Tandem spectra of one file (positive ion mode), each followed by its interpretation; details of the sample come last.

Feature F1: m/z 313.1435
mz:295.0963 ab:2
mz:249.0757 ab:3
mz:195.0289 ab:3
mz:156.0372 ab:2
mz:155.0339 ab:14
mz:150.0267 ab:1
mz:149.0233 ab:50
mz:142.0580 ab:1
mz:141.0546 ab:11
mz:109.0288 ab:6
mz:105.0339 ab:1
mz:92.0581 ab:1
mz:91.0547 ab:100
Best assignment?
Peaks explained: 155.0339 C7H7O4+, 149.0233 C8H5O3+, 141.0546 C7H9O3+, 109.0288 C6H5O2+, 91.0547 C7H7+. Composition C19H21O4+; not identified further. (p = 1.00). tR 1931 s.

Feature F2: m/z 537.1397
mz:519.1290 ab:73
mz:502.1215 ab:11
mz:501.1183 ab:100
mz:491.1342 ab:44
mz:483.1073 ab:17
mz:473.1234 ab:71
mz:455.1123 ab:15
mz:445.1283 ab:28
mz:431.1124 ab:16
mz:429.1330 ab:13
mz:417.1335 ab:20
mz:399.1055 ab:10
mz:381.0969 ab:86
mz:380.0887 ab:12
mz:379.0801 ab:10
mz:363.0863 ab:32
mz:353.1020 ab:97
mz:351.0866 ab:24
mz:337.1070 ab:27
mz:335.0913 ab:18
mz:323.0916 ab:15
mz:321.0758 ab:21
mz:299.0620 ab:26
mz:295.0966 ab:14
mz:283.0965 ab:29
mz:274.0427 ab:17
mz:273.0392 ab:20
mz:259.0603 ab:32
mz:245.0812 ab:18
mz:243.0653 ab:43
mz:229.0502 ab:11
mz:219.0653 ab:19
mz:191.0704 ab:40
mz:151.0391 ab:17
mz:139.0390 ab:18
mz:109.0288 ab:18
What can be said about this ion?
Assigned ions: 519.1290 C28H23O10+, 501.1183 C28H21O9+, 491.1342 C27H23O9+, 473.1234 C27H21O8+, 381.0969 C21H17O7+, 353.1020 C20H17O6+. Composition C28H25O11+; not identified further. (p = 0.93). tR 1933 s.

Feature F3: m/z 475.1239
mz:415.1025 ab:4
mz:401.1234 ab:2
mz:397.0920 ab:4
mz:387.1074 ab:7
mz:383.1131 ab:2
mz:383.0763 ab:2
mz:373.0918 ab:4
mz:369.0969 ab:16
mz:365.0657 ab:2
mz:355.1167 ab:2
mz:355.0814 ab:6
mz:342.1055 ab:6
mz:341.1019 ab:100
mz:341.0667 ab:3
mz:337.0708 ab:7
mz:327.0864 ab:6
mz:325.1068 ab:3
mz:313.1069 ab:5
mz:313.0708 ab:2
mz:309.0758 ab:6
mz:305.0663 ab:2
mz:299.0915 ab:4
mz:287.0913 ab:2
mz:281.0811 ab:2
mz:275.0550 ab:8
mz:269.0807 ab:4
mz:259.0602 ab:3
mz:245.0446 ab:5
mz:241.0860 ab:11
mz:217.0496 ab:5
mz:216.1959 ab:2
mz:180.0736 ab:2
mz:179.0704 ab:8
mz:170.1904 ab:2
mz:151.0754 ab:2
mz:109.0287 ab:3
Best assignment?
Main product ions: 369.0969 C20H17O7+, 341.1019 C19H17O6+, 241.0860 C15H13O3+. Ion C23H23O11+, likely [M+H]+ of C23H22O11; structure open. (p = 0.83). tR 1965 s.

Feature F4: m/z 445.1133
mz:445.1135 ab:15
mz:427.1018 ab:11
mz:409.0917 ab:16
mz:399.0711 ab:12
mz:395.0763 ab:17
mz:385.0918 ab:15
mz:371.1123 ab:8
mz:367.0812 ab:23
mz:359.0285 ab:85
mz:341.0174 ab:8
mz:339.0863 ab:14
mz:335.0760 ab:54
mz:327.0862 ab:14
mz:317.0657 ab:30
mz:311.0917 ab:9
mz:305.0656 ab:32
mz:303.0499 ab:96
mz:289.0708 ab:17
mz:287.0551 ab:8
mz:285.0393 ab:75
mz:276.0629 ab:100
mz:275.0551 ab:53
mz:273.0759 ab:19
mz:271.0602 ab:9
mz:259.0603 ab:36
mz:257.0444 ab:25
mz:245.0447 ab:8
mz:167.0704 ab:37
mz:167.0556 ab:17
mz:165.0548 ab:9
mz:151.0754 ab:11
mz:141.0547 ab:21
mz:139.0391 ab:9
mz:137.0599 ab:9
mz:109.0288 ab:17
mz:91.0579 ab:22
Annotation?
Main product ions: 303.0499 C15H11O7+, 285.0393 C15H9O6+. Ion C22H21O10+, likely [M+H]+ of C22H20O10; structure open. (p = 0.91). tR 1960 s.
Chance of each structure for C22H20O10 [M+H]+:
- JBIR-85, COc1cc(O)c2c(c1O)C(=O)C13CC4C(CC1C(C)=O)OC(=O)C4(OC)C(O)=C3C2=O, p=15%
- Enterocin, COc1cc(C2C3(O)C(O)C4CC2(O)C(O)(C(=O)O4)C3C(=O)c2ccccc2)oc(=O)c1, p=9%
- not listed, p=76%

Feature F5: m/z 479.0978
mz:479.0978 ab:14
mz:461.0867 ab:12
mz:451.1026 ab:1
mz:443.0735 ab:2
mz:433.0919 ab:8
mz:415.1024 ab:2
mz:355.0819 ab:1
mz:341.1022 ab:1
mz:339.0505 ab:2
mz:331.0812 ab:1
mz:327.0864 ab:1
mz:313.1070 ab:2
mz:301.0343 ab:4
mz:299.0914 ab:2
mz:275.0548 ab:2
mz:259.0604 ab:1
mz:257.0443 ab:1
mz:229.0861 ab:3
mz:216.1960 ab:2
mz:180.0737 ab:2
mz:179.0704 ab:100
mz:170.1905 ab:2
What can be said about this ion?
Main product ions: 461.0867 C19H10FN10O4+, 433.0919 C18H10FN10O3+. Ion C19H12FN10O5+; neutral C19H11FN10O5, RDBE 19; structure open. tR 1961 s.

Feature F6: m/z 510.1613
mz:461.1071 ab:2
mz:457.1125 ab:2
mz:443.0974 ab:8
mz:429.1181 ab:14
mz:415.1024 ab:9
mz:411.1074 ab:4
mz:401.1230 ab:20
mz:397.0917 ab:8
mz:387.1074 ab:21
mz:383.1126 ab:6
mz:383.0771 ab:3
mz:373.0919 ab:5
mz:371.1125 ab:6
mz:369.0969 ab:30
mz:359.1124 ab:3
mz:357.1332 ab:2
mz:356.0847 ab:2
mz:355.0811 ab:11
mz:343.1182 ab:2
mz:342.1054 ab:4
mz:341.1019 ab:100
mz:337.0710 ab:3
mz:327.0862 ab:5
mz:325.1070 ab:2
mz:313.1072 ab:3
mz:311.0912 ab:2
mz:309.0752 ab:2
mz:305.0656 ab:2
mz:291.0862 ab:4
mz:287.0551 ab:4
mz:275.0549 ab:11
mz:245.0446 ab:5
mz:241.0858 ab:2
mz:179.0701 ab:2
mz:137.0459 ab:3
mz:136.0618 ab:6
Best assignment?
Fragments: 429.1181 C22H21O9+, 401.1230 C21H21O8+, 387.1074 C20H19O8+, 369.0969 C20H17O7+, 341.1019 C19H17O6+, 275.0549 C14H11O6+. Ion C23H28NO12+, likely [M+NH4]+ of C23H24O12; structure open. (p = 0.96). tR 1958 s.

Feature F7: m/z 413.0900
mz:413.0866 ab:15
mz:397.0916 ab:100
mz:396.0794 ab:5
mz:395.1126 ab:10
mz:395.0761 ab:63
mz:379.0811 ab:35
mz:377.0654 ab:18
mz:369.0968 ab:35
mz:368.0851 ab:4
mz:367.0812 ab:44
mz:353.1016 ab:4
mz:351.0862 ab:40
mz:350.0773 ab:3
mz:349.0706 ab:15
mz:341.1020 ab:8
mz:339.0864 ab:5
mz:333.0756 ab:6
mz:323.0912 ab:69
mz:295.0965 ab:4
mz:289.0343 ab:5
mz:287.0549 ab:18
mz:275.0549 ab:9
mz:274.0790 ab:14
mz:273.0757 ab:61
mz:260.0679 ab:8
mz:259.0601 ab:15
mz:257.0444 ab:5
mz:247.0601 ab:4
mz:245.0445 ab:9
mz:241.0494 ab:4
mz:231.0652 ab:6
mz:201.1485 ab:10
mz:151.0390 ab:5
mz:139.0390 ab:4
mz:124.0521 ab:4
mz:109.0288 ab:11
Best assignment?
Unknown. tR 1903 s.

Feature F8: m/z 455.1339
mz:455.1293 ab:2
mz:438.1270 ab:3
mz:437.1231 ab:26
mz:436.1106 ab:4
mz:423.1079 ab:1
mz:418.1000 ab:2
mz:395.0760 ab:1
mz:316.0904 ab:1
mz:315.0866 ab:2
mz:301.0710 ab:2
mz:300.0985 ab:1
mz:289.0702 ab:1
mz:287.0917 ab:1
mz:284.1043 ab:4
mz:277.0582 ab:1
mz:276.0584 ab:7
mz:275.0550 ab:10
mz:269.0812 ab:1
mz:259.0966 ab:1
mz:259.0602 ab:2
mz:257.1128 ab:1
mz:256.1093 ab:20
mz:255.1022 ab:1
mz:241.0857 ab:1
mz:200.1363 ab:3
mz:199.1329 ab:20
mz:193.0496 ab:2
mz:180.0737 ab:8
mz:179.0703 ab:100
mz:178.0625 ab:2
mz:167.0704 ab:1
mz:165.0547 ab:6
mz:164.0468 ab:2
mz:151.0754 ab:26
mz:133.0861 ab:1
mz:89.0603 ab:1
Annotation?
Main product ions: 437.1231 C24H21O8+, 179.0703 C10H11O3+, 151.0754 C9H11O2+. Composition C24H23O9+; not identified further. (p = 0.96). tR 1976 s.

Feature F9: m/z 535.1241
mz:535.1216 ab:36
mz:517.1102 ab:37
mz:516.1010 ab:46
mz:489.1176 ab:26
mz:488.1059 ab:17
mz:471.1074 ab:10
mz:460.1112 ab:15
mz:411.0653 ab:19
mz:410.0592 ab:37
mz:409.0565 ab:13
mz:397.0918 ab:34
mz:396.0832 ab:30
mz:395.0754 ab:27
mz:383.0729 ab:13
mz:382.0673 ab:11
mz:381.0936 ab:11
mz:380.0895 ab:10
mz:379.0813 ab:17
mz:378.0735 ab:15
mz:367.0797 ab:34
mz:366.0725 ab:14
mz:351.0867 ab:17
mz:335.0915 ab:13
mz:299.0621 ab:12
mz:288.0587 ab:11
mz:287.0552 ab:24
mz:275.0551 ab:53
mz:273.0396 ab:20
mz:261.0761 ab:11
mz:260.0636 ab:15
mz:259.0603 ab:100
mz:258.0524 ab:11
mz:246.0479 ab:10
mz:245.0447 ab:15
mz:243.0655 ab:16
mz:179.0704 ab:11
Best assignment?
Main product ions: 397.0918 C21H17O8+, 351.0867 C20H15O6+, 287.0552 C15H11O6+, 275.0551 C14H11O6+, 273.0396 C14H9O6+, 259.0603 C14H11O5+. Ion C28H23O11+, likely [M+H]+ of C28H22O11; structure open. (p = 0.92). tR 1974 s.

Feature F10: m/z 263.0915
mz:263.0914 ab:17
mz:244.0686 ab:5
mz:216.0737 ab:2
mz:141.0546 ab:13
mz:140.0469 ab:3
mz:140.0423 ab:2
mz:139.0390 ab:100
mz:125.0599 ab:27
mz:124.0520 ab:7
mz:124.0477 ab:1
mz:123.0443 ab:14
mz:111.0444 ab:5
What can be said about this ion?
[M+H]+, C14H14O5, Cc1cc(O)c(Oc2cc(C)cc(O)c2O)c(O)c1, violaceol-II [level 2] The isomer violaceol i (Cc1cc(O)c(O)c(Oc2cc(C)cc(O)c2O)c1) fits about as well. tR 1936 s.

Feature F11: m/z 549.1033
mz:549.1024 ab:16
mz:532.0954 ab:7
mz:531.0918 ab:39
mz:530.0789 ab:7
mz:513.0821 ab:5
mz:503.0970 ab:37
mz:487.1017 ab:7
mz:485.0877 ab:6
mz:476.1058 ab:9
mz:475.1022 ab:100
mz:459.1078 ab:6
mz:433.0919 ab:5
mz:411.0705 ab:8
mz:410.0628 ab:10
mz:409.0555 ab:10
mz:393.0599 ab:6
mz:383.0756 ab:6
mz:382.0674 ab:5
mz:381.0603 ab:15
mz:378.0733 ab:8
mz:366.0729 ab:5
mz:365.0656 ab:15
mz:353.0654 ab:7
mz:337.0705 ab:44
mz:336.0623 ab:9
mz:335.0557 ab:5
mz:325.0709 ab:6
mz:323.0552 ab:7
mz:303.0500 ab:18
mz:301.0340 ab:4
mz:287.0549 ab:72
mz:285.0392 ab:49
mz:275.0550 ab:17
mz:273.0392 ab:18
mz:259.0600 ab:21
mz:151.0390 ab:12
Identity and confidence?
No confident match or formula. tR 1948 s.

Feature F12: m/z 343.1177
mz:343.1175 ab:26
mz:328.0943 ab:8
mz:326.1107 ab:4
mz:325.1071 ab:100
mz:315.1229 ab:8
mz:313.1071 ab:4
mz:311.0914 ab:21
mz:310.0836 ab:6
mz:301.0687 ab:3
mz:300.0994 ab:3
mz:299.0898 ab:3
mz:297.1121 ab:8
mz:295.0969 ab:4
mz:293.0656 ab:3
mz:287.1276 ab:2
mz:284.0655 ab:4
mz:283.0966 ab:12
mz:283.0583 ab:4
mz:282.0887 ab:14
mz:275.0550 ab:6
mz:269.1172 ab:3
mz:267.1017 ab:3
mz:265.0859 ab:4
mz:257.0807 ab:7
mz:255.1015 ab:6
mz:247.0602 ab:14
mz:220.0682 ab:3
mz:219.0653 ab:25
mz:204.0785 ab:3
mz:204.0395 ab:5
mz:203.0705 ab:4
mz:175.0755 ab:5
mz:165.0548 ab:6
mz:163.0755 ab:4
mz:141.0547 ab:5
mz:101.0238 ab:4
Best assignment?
Main product ions: 325.1071 C19H17O5+, 311.0914 C18H15O5+, 247.0602 C13H11O5+, 219.0653 C12H11O4+. Composition C19H19O6+; not identified further. (p = 1.00). tR 1925 s.

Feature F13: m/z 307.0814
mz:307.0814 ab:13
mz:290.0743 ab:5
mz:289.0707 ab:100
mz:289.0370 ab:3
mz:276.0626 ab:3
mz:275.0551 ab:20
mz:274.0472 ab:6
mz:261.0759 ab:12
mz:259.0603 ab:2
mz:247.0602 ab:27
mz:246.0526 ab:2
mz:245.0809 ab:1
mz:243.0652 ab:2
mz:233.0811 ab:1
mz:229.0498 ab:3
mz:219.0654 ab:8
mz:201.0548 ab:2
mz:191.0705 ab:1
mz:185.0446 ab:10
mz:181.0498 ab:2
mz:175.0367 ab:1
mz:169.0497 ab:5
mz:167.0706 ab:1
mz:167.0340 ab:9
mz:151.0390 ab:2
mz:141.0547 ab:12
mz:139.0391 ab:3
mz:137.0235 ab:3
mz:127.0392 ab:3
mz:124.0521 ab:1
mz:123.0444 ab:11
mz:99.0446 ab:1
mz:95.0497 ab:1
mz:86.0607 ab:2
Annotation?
Peaks explained: 289.0707 C15H13O6+, 247.0602 C13H11O5+. Ion C15H15O7+, likely [M+H]+ of C15H14O7; structure open. (p = 0.88). tR 1963 s.

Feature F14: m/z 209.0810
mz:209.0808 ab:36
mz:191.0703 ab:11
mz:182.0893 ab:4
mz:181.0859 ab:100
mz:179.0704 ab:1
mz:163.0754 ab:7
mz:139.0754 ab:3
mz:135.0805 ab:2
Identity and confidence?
Composition C11H13O4+; not identified further. (p = 1.00). tR 1922 s.

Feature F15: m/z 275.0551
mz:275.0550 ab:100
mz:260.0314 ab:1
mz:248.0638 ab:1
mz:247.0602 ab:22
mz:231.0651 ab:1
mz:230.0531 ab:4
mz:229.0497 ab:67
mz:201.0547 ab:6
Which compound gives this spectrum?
Peaks explained: 247.0602 C13H11O5+, 229.0497 C13H9O4+, 201.0547 C12H9O3+. Composition C14H11O6+; not identified further. (p = 1.00). tR 1958 s.

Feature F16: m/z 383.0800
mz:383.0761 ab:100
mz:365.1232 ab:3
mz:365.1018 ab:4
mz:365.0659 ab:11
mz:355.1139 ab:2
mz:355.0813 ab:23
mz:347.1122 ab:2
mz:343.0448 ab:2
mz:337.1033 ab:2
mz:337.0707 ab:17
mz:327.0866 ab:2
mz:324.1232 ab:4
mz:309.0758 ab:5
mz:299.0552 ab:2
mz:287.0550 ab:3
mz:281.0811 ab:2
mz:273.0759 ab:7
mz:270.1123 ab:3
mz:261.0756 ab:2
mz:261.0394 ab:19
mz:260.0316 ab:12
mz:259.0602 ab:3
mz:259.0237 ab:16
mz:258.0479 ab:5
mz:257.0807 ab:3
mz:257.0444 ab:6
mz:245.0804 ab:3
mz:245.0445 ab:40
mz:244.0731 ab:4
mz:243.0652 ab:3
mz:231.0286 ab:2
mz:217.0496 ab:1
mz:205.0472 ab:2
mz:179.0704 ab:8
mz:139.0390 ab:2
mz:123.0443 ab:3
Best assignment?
Not annotated. tR 1967 s.

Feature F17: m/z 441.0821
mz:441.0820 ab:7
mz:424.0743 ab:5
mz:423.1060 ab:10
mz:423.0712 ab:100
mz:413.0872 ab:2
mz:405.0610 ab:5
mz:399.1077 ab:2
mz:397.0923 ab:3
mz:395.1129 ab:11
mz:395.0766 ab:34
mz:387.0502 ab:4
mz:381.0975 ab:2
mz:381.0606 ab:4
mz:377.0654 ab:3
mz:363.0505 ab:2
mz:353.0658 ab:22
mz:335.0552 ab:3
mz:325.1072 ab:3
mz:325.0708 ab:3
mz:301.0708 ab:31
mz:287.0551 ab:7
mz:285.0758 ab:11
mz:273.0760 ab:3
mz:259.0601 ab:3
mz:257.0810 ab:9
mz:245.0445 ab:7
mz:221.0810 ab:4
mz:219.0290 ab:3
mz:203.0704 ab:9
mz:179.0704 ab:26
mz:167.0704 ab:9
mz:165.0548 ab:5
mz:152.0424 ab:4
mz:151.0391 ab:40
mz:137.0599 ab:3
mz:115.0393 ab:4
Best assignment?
Fragments: 423.0712 C22H15O9+, 395.0766 C21H15O8+, 151.0391 C8H7O3+. Composition C22H17O10+; not identified further. (p = 0.99). tR 1958 s.

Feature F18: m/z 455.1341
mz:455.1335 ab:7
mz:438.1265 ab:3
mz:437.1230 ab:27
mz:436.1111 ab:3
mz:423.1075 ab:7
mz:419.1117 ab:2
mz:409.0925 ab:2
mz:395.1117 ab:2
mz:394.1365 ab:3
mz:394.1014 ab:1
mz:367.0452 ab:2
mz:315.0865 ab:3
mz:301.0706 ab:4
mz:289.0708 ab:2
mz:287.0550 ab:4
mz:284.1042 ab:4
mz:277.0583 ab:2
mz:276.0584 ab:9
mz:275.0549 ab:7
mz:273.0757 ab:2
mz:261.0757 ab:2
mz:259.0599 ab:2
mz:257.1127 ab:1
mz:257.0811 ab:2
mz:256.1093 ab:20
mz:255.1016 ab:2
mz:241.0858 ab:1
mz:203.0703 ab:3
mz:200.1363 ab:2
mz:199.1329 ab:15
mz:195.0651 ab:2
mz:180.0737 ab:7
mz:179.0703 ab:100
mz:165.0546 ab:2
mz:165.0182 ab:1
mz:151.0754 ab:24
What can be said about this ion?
Fragments: 437.1230 C24H21O8+, 423.1075 C23H19O8+, 287.0550 C15H11O6+, 275.0549 C14H11O6+, 179.0703 C10H11O3+, 151.0754 C9H11O2+. Composition C24H23O9+; not identified further. (p = 0.96). tR 1899 s.

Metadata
Organism or sample type: Aspergillus nidulans
Instrument: Q Exactive
Preparation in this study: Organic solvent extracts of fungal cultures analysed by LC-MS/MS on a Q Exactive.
Extract: organic solvent extract
Strain: FGSC A4
Genotype: rpdA knockdown
Title: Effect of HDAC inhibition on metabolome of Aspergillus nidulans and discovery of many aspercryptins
